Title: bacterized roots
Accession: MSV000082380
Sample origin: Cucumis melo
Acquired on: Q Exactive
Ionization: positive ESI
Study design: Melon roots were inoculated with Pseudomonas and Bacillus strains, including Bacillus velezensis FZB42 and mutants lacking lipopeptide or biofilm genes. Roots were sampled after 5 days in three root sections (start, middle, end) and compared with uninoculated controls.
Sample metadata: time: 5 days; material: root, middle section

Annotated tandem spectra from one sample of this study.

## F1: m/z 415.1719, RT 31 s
[86.0603 27][C4H8NO+]  [97.0285 18][C5H5O2+]  [107.0492 81][C7H7O+]  [130.0500 100][C5H8NO3+]  [208.0607 84][C10H10NO4+]  [225.0871 18][C10H13N2O4+]  [238.0713 25][C11H12NO5+]  [256.0820 17][C11H14NO6+]  [331.1290 47][C17H19N2O5+ loss of CH8O4]  [379.1507 39][C18H23N2O7+ loss of 2 H2O]
ID: Likely formula C18H26N2O9 ([M+H]+, ion C18H27N2O9+).

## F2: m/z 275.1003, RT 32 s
[107.0493 10][C7H7O+]  [113.0709 4][C5H9N2O+]  [129.0312 40][C7H6NaO+]  [151.0480 35][C5H8N2NaO2+]  [152.0320 86][C5H7NNaO3+]  [152.0709 8][C8H10NO2+]  [230.0794 17][C11H13NNaO3+ loss of CH3NO]  [257.0901 48][C12H14N2NaO3+ loss of H2O]  [258.0736 5][C12H13NNaO4+ loss of NH3]  [275.1003 100][C12H16N2NaO4+ (precursor)]
ID: Tentative composition C12H16N2NaO4+.
Ranked candidates for C12H16N2O4 [M+Na]+: NC(CCC(=O)NCc1ccccc1O)C(=O)O (21%); NC(CCC(=O)NCc1ccc(O)cc1)C(=O)O (10%); something else (69%)

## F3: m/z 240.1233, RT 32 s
[89.0598 6][C4H9O2+]  [98.0601 4]  [107.0492 100][C7H7O+]  [115.0755 3]  [116.0707 8][C5H10NO2+]  [133.0865 2]  [134.0813 85][C5H12NO3+]  [143.0704 11][C7H11O3+ loss of C5H7NO]  [195.1228 7]  [240.1232 19][C12H18NO4+ (precursor)]
ID: Likely formula C12H17NO4 ([M+H]+, ion C12H18NO4+).
Ranked candidates for C12H17NO4 [M+H]+: OCC1C(O)C(O)CN1Cc1ccc(O)cc1 (in silico) (11%); OCC1C(O)C(O)CN1Cc1ccccc1O (in silico) (6%); 1-[(2-hydroxyphenyl)methyl]piperidine-3,4,5-triol, Oc1ccccc1CN1CC(O)C(O)C(O)C1 (4%); something else (79%)

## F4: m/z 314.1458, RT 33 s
[85.0286 30][C4H5O2+]  [97.0289 13][C5H5O2+]  [99.0442 56][C5H7O2+]  [107.0492 11][C7H7O+]  [117.0547 100][C5H9O3+]  [117.0913 13][C6H13O2+]  [127.0390 22][C6H7O3+]  [135.0651 33][C5H11O4+]  [135.1015 13][C6H15O3+]  [145.0497 19][C6H9O4+]
ID: Likely formula C11H20O9 ([M+NH4]+, ion C11H24NO9+).

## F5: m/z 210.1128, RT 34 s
[86.0602 6][C4H8NO+]  [87.0442 14][C4H7O2+]  [96.0445 4][C5H6NO+]  [98.0602 5][C5H8NO+]  [104.0707 46][C4H10NO2+]  [107.0492 100][C7H7O+]  [124.0395 5][C6H6NO2+ loss of C5H10O]  [142.0499 5][C6H8NO3+ loss of C5H8]  [164.0709 5][C9H10NO2+ loss of C2H6O]  [210.1141 3][C11H16NO3+ (precursor)]
ID: Likely formula C11H15NO3 ([M+H]+, ion C11H16NO3+).

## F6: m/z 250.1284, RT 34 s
[85.0285 12][C4H5O2+]  [88.0758 100][C4H10NO+]  [97.0286 3]  [127.0391 3]  [136.0618 16]  [176.0386 3]  [204.0327 3]  [222.0443 24]  [232.1551 3]  [240.0546 10]
ID: Composition C10H20NO6+; not identified further. This ion alone may not settle the call.

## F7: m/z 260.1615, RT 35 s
[83.0606 32][C4H7N2+]  [84.0446 30][C4H6NO+]  [86.0966 45][C5H12N+]  [129.0659 10][C5H9N2O2+]  [132.1020 33][C6H14NO2+]  [143.1181 23][C7H15N2O+]  [196.1452 17][C10H18N3O+ loss of CH2O2 + H2O]  [197.1286 58][C10H17N2O2+ loss of CH5NO2]  [242.1502 100][C11H20N3O3+ loss of H2O]  [243.1341 42][C11H19N2O4+ loss of NH3]
ID: Likely formula C11H21N3O4 ([M+H]+, ion C11H22N3O4+). Likely class: Carboxylic acids and derivatives.
Ranked candidates for C11H21N3O4 [M+H]+: Gln-Ile, CCC(C)C(NC(=O)C(N)CCC(N)=O)C(=O)O (10%); Gln-Leu, CC(C)CC(NC(=O)C(N)CCC(N)=O)C(=O)O (6%); something else (84%)

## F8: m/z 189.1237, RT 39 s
[75.0555 3]  [86.0966 100][C5H12N+]  [132.1020 73][C6H14NO2+ loss of C2H3NO]  [143.1180 50][C7H15N2O+ loss of CH2O2]  [189.1235 5][C8H17N2O3+ (precursor)]
ID: Likely formula C8H16N2O3 ([M+H]+, ion C8H17N2O3+). Likely class: Carboxylic acids and derivatives.
Ranked candidates for C8H16N2O3 [M+H]+: Gly-Ile, CCC(C)C(NC(=O)CN)C(=O)O (16%); Gly-Leu, CC(C)CC(NC(=O)CN)C(=O)O (12%); something else (72%)

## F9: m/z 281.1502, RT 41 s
[84.0447 4][C4H6NO+]  [107.0493 14][C7H7O+]  [122.0362 2]  [130.0500 26][C5H8NO3+]  [137.0598 100][C8H9O2+]  [147.0766 24][C5H11N2O3+]
ID: Formula C14H20N2O4 ([M+H]+), rings plus double bonds: 6. No structure assigned.

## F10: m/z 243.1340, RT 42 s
[84.0446 71][C4H6NO+]  [86.0966 100][C5H12N+]  [107.0492 8][C7H7O+]  [108.0527 8]  [129.0662 10][C5H9N2O2+]  [132.1021 70][C6H14NO2+]  [136.0618 31]  [137.0663 22]  [197.1289 65][C10H17N2O2+ loss of CH2O2]  [243.1354 15][C11H19N2O4+ (precursor)]
ID: Composition C11H19N2O4+; not identified further.

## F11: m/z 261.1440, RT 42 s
[84.0446 61][C4H6NO+]  [86.0966 77][C5H12N+]  [98.9844 3]  [102.0550 15][C4H8NO2+]  [129.0658 10][C5H9N2O2+]  [132.1020 75][C6H14NO2+]  [141.0662 7][C6H9N2O2+]  [197.1286 100][C10H17N2O2+ loss of CH2O2 + H2O]  [225.1236 8][C11H17N2O3+ loss of 2 H2O]  [243.1336 69][C11H19N2O4+ loss of H2O]
ID: Likely formula C11H20N2O5 ([M+H]+, ion C11H21N2O5+).
Ranked candidates for C11H20N2O5 [M+H]+: glutamylisoleucine, CCC(C)C(NC(=O)C(N)CCC(=O)O)C(=O)O (43%); Glu-Leu, CC(C)CC(NC(=O)C(N)CCC(=O)O)C(=O)O (3%); gamma-Glu-Ile, CCC(C)C(NC(=O)CCC(N)C(=O)O)C(=O)O (3%); something else (51%)

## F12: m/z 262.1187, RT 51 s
[88.0394 19][C3H6NO2+]  [107.0492 88][C7H7O+]  [110.0713 16][C5H8N3+]  [156.0769 100][C6H10N3O2+]
ID: Likely formula C13H15N3O3 ([M+H]+, ion C13H16N3O3+).

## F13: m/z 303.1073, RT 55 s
[81.0338 3]  [86.0966 4]  [87.1001 2]  [99.0441 100][C5H7O2+]  [102.0915 3]  [109.0279 13][C6H5O2+]  [127.0390 12][C6H7O3+]  [145.0496 46][C6H9O4+]  [187.0600 21][C8H11O5+]  [303.1080 11][C13H19O8+ (precursor)]
ID: Composition C13H19O8+; not identified further.

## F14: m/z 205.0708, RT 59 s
[81.0338 37][C5H5O+]  [85.0286 100][C4H5O2+]  [97.0286 24][C5H5O2+]  [99.0441 10][C5H7O2+]  [109.0286 35][C6H5O2+ loss of C2H8O4]  [118.0653 7]  [127.0391 49][C6H7O3+ loss of C2H6O3]  [146.0601 37]  [187.0603 7][C8H11O5+ loss of H2O]  [188.0709 37]
ID: Composition C8H13O6+; not identified further.

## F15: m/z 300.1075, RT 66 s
[86.0967 8][C5H12N+]  [107.0492 100][C7H7O+]  [116.0707 16][C5H10NO2+]  [136.0618 3]  [187.1082 2]  [300.1068 16][C13H18NO7+ (precursor)]
ID: Composition C13H18NO7+; not identified further.

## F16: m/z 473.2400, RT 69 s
[84.0446 15][C4H6NO+]  [91.0543 100][C7H7+]  [108.0809 61][C7H10N+]  [130.0500 7][C5H8NO3+]  [191.1179 10][C11H15N2O+]  [220.0970 48][C12H14NO3+]  [237.1237 82][C12H17N2O3+]
ID: Composition C24H33N4O6+; not identified further.

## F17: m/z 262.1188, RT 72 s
[88.0394 20][C3H6NO2+]  [107.0492 91][C7H7O+]  [110.0714 15][C5H8N3+]  [156.0770 100][C6H10N3O2+]
ID: Likely formula C13H15N3O3 ([M+H]+, ion C13H16N3O3+). Likely class: Carboxylic acids and derivatives.

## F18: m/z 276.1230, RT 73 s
[107.0492 100][C7H7O+]  [134.0600 5][C8H8NO+]  [142.0175 3]  [152.0707 53][C8H10NO2+]  [170.0812 92][C8H12NO3+]  [276.1232 9][C15H18NO4+ (precursor)]
ID: Likely formula C15H17NO4 ([M+H]+, ion C15H18NO4+).

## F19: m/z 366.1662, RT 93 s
[84.0445 15][C4H6NO+]  [91.0543 100][C7H7+]  [108.0808 70][C7H10N+]  [120.0809 7][C8H10N+]  [130.0498 9][C5H8NO3+]  [174.0911 3]  [191.1178 14][C11H15N2O+]  [220.0971 45][C12H14NO3+]  [237.1237 50][C12H17N2O3+]  [241.0829 4]
ID: Likely formula C17H23N3O6 ([M+H]+, ion C17H24N3O6+).
Ranked candidates for C17H23N3O6 [M+H]+: NC(CCC(=O)NC(CCC(=O)NCc1ccccc1)C(=O)O)C(=O)O (in silico) (23%); something else (77%)

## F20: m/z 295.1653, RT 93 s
[84.0444 7][C4H6NO+]  [86.0967 5][C5H12N+]  [91.0543 6][C7H7+]  [119.0494 6][C8H7O+]  [120.0808 43][C8H10N+]  [130.0497 4]  [136.0757 100][C8H10NO+]  [166.0865 23][C9H12NO2+]  [249.1598 3][C14H21N2O2+ loss of CH2O2]  [295.1659 6][C15H23N2O4+ (precursor)]
ID: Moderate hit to H-Tyr-Leu-OH, c1cc(CC(N)C(=O)NC(CC(C)C)C(=O)O)ccc1O; C15H22N2O4 as [M+H]+. The formula is firmer than the structure.

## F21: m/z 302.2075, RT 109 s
[86.0966 71][C5H12N+]  [90.0550 6][C3H8NO2+]  [107.0491 19][C7H7O+]  [118.0863 9][C5H12NO2+]  [132.1018 8][C6H14NO2+]  [143.1180 100][C7H15N2O+]  [157.1337 25][C8H17N2O+]  [171.1130 34][C8H15N2O2+]  [185.1284 22][C9H17N2O2+]  [189.1237 14][C8H17N2O3+]
ID: Likely formula C14H27N3O4 ([M+H]+, ion C14H28N3O4+).
Ranked candidates for C14H27N3O4 [M+H]+: Ala-Val-Leu, CC(C)CC(NC(=O)C(NC(=O)C(C)N)C(C)C)C(=O)O (9%); Ala-Val-Ile, CCC(C)C(NC(=O)C(NC(=O)C(C)N)C(C)C)C(=O)O (6%); something else (85%)

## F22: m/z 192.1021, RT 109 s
[91.0543 12][C7H7+]  [105.0697 1][C8H9+ loss of C3H5NO2]  [108.0808 1][C7H10N+ loss of C4H4O2]  [128.0195 1]  [133.0650 2][C9H9O+ loss of C2H5NO]  [134.0603 1][C8H8NO+ loss of C3H6O]  [150.0916 2][C9H12NO+ loss of C2H2O]  [174.0914 1][C11H12NO+ loss of H2O]  [192.1019 100][C11H14NO2+ (precursor)]
ID: Composition C11H14NO2+; not identified further.

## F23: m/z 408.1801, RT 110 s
[83.0857 20][C6H11+]  [84.0445 5][C4H6NO+]  [116.0165 22][C4H6NOS+]  [130.0497 4][C5H8NO3+]  [144.0115 17][C5H6NO2S+]  [159.0841 28][C8H15OS+]  [162.0220 100][C5H8NO3S+]  [262.1110 42][C11H20NO4S+]  [279.1367 12][C11H23N2O4S+]  [333.1468 13][C14H25N2O5S+ loss of C2H5NO2]
ID: Likely formula C16H29N3O7S ([M+H]+, ion C16H30N3O7S+).
Ranked candidates for C16H29N3O7S [M+H]+: CCCC(CCO)SCC(NC(=O)CCC(N)C(=O)O)C(=O)NCC(=O)O (30%); something else (70%)

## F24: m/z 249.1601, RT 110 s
[84.0809 28][C5H10N+]  [97.0888 1]  [102.9390 1]  [107.0492 56][C7H7O+]  [114.0914 8][C6H12NO+]  [125.1075 4][C7H13N2+]  [141.1022 4][C7H13N2O+]  [142.1106 1]  [143.1180 45][C7H15N2O+]  [249.1598 100][C14H21N2O2+ (precursor)]
ID: Composition C14H21N2O2+; not identified further.

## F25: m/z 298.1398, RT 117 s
[88.0394 13][C3H6NO2+]  [110.0713 16][C5H8N3+]  [125.0598 11][C7H9O2+]  [143.0704 30][C7H11O3+]  [156.0770 47][C6H10N3O2+]  [166.0863 31][C9H12NO2+]  [194.0813 45][C10H12NO3+]  [212.0919 100][C10H14NO4+ loss of C3H6N2O]  [230.1024 34][C10H16NO5+ loss of C3H4N2]  [298.1396 11][C13H20N3O5+ (precursor)]
ID: C13H20N3O5+ fits the precursor and fragments; [M+H]+ of C13H19N3O5. Structure not assigned.

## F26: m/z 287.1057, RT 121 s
[90.0551 9][C3H8NO2+]  [92.0167 5][C2H6NOS+]  [107.0492 45][C7H7O+]  [110.0271 43][C2H8NO2S+]  [134.0271 26][C4H8NO2S+]  [152.0378 14][C4H10NO3S+]  [163.0538 7][C5H11N2O2S+]  [181.0642 100][C5H13N2O3S+]  [216.0691 3]  [287.1055 27][C12H19N2O4S+ (precursor)]
ID: Likely formula C12H18N2O4S ([M+H]+, ion C12H19N2O4S+).

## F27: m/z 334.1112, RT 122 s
[107.0492 100][C7H7O+]  [122.0271 64][C3H8NO2S+]  [228.0693 13][C10H14NO3S+]
ID: Likely formula C17H19NO4S ([M+H]+, ion C17H20NO4S+).

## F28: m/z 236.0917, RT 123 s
[116.0707 22][C5H10NO2+]  [121.0285 100][C7H5O2+]  [159.0654 15][C7H11O4+ loss of C5H3N]  [236.0918 3][C12H14NO4+ (precursor)]
ID: Likely formula C12H13NO4 ([M+H]+, ion C12H14NO4+).

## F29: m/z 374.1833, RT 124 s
[84.0446 39][C4H6NO+]  [91.0543 100][C7H7+]  [108.0809 68][C7H10N+]  [173.1074 19][C11H13N2+]  [181.0611 28][C8H9N2O3+]  [191.1179 52][C11H15N2O+]  [199.0719 28][C8H11N2O4+]  [267.1088 29][C11H15N4O4+]  [288.1347 30][C15H18N3O3+ loss of C3H6N2O]  [356.1718 22][C18H22N5O3+ loss of H2O]
ID: Likely formula C18H23N5O4 ([M+H]+, ion C18H24N5O4+). Likely class: Carboxylic acids and derivatives.

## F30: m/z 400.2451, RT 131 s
[95.0603 6][C5H7N2+]  [110.0713 45][C5H8N3+]  [156.0770 19][C6H10N3O2+]  [166.0608 6][C7H8N3O2+]  [259.1806 7][C16H23N2O+]  [277.1908 53][C16H25N2O2+]  [322.2126 32][C17H28N3O3+ loss of C2H6O3]  [350.2065 7][C18H28N3O4+ loss of CH6O2]  [368.2181 100][C18H30N3O5+ loss of CH4O]  [400.2446 61][C19H34N3O6+ (precursor)]
ID: Tentative composition C19H34N3O6+.

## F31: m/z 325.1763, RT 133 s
[86.0966 16][C5H12N+]  [107.0492 96][C7H7O+]  [132.1019 55][C6H14NO2+]  [173.1286 49][C8H17N2O2+]  [201.1231 15][C9H17N2O3+]  [219.1342 100][C9H19N2O4+]
ID: Likely formula C16H24N2O5 ([M+H]+, ion C16H25N2O5+). Likely class: Carboxylic acids and derivatives.

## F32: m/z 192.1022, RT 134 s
[84.0445 12][C4H6NO+]  [91.0543 100][C7H7+]  [96.0444 6][C5H6NO+ loss of C6H8O]  [114.0550 8][C5H8NO2+ loss of C6H6]  [174.0915 29][C11H12NO+ loss of H2O]  [192.1019 20][C11H14NO2+ (precursor)]
ID: Composition C11H14NO2+; not identified further.

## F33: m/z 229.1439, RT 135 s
[81.0700 11][C6H9+]  [95.0855 46][C7H11+]  [97.0648 6][C6H9O+]  [109.1010 5][C8H13+]  [123.0804 6][C8H11O+]  [141.0905 8][C8H13O2+ loss of C4H8O2]  [147.1169 5][C11H15+ loss of CH6O4]  [159.1018 9][C8H15O3+ loss of C4H6O]  [183.1380 27][C11H19O2+ loss of CH2O2]  [229.1436 100][C12H21O4+ (precursor)]
ID: Likely formula C12H20O4 ([M+H]+, ion C12H21O4+).

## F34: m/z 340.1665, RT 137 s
[107.0492 65][C7H7O+]  [234.1239 100][C12H16N3O2+]  [340.1662 18][C19H22N3O3+ (precursor)]
ID: Likely formula C19H21N3O3 ([M+H]+, ion C19H22N3O3+).

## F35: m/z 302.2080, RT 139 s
[86.0966 66][C5H12N+]  [132.1020 11][C6H14NO2+]  [143.1180 100][C7H15N2O+]  [171.1131 24][C8H15N2O2+]
ID: Likely formula C14H27N3O4 ([M+H]+, ion C14H28N3O4+).
Ranked candidates for C14H27N3O4 [M+H]+: Gly-Ile-Ile, CCC(C)C(NC(=O)C(NC(=O)CN)C(C)CC)C(=O)O (17%); Gly-Leu-Ile, CCC(C)C(NC(=O)C(CC(C)C)NC(=O)CN)C(=O)O (5%); Gly-Ile-Leu, CCC(C)C(NC(=O)CN)C(=O)NC(CC(C)C)C(=O)O (4%); something else (74%)

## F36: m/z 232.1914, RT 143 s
[81.0699 11][C6H9+]  [83.0857 5][C6H11+]  [95.0858 18][C7H11+]  [161.1327 18][C12H17+ loss of H9NO3]  [170.1904 11][C11H24N+ loss of CH2O3]  [179.1443 6]  [186.1858 18][C11H24NO+ loss of CH2O2]  [196.1697 23][C12H22NO+ loss of 2 H2O]  [214.1804 81][C12H24NO2+ loss of H2O]  [232.1908 100][C12H26NO3+ (precursor)]
ID: Likely formula C12H25NO3 ([M+H]+, ion C12H26NO3+).

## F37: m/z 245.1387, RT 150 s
[81.0701 9][C6H9+]  [83.0857 22][C6H11+]  [97.1013 88][C7H13+]  [107.0856 24][C8H11+]  [125.0962 100][C8H13O+]  [135.0806 13][C9H11O+]  [171.1017 18][C9H15O3+ loss of C3H6O2]  [189.1122 84][C9H17O4+ loss of C3H4O]  [227.1282 28]  [245.1384 63][C12H21O5+ (precursor)]
ID: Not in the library, but it fragments like Diethyl 2-methyl-3-oxosuccinate (CCOC(=O)C(=O)C(C)C(=O)OCC) offset by +42.0470 = +C3H6. That gives C12H20O5 ([M+H]+). Treat the relationship as a lead only.

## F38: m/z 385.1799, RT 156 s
[78.0374 4]  [102.0373 10][C4H8NS+]  [107.0492 38][C7H7O+]  [131.0638 16][C5H11N2S+]  [132.0476 8][C5H10NOS+]  [149.0744 100][C5H13N2OS+]  [255.1163 19][C12H19N2O2S+]  [261.1270 16][C11H21N2O3S+]  [367.1693 19][C18H27N2O4S+ loss of H2O]
ID: Likely formula C18H28N2O5S ([M+H]+, ion C18H29N2O5S+).
